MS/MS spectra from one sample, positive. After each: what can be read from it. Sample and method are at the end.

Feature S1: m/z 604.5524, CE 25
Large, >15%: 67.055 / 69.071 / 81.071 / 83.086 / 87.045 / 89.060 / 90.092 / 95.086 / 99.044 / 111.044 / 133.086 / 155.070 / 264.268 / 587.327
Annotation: Composition C35H74NO6+; not identified further. This ion alone may not settle the call. Estimated probability 0.90.
Fragment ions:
111.044 C6H7O2+
99.044 C5H7O2+
95.086 C7H11+
90.092 C4H12NO+
87.045 C4H7O2+
83.086 C6H11+
81.071 C6H9+
69.071 C5H9+
67.055 C5H7+

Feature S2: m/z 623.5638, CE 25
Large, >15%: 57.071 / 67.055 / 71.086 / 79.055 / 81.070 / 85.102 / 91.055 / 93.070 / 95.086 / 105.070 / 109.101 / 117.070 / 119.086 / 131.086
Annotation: Best ion formula, uncertain: C39H75O5+. Estimated probability 0.56.
Fragment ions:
131.086 C10H11+
119.086 C9H11+
117.070 C9H9+
109.101 C8H13+
105.070 C8H9+
95.086 C7H11+
93.070 C7H9+
91.055 C7H7+
85.102 C6H13+
81.070 C6H9+
79.055 C6H7+
71.086 C5H11+
67.055 C5H7+
57.071 C4H9+

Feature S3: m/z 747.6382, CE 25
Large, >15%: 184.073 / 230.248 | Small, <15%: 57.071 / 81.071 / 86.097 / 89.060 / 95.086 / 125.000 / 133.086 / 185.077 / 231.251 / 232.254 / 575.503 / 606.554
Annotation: [M+H]+ of SM 37:0;O2, C42H87N2O6P (rule-based lipid annotation). Sum composition; the individual chains are not resolved.
Fragment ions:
86.097 C5H12N+

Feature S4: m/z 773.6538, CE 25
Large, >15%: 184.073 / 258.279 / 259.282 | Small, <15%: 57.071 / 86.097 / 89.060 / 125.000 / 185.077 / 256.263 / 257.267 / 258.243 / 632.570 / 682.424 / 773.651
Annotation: Level 3: SM 39:1;O2 | C44H89N2O6P | [M+H]+. Sum composition; the individual chains are not resolved.
Fragment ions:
773.651 precursor
86.097 C5H12N+

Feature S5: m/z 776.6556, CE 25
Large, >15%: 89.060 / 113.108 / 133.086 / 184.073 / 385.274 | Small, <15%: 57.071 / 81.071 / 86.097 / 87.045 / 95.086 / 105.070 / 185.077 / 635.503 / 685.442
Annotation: Lipid: PC O-36:0 (C44H90NO7P, [M+H]+). Only the total of carbons and double bonds is known.
Fragment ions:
385.274 C18H42O6P+
105.070 C8H9+
95.086 C7H11+
87.045 C4H7O2+
86.097 C5H12N+
81.071 C6H9+
57.071 C4H9+

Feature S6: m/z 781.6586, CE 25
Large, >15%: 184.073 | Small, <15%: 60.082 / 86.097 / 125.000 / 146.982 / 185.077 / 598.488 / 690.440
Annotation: Not annotated.

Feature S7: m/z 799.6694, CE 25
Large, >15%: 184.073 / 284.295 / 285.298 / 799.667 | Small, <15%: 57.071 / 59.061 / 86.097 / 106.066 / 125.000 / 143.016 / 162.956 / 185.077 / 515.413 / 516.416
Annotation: Lipid: SM 41:2;O2 (C46H91N2O6P, [M+H]+). Only the total of carbons and double bonds is known.
Fragment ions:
799.667 precursor
162.956 C2N2O5P+
106.066 C7H8N+
86.097 C5H12N+
59.061 C2H7N2+

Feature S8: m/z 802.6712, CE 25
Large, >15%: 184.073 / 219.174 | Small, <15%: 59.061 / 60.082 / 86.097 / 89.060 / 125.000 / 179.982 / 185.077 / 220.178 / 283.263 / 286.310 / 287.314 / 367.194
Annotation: ether phosphatidylcholine; PC O-38:1; C46H92NO7P; [M+H]+. Only the total of carbons and double bonds is known.
Fragment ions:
125.000 C2H6O4P+
86.097 C5H12N+

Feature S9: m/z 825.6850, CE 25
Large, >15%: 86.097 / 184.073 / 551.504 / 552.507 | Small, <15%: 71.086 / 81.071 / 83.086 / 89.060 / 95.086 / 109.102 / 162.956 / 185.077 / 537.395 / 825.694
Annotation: The ion is best explained as C48H94N2O6P+.
Fragment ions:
825.694 precursor
162.956 C2N2O5P+
109.102 C8H13+
95.086 C7H11+
86.097 C5H12N+
83.086 C6H11+
81.071 C6H9+
71.086 C5H11+

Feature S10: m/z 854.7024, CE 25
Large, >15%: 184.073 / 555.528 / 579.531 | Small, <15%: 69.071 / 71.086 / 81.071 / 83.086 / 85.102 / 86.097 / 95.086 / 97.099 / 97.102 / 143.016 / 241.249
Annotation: Level 3: PC O-42:3 | C50H96NO7P | [M+H]+.
Fragment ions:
97.102 C7H13+
95.086 C7H11+
86.097 C5H12N+
85.102 C6H13+
83.086 C6H11+
81.071 C6H9+
71.086 C5H11+
69.071 C5H9+

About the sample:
Organism or sample type: Mus musculus
Acquired on: Thermo Q Exactive Plus Orbitrap
This injection: time: 12 weeks; dose: 100 mg/kg body weight weekly; material: liver; treatment: 50 nm polystyrene nanoplastic; condition: 50 nm; sample source: Liver
Title: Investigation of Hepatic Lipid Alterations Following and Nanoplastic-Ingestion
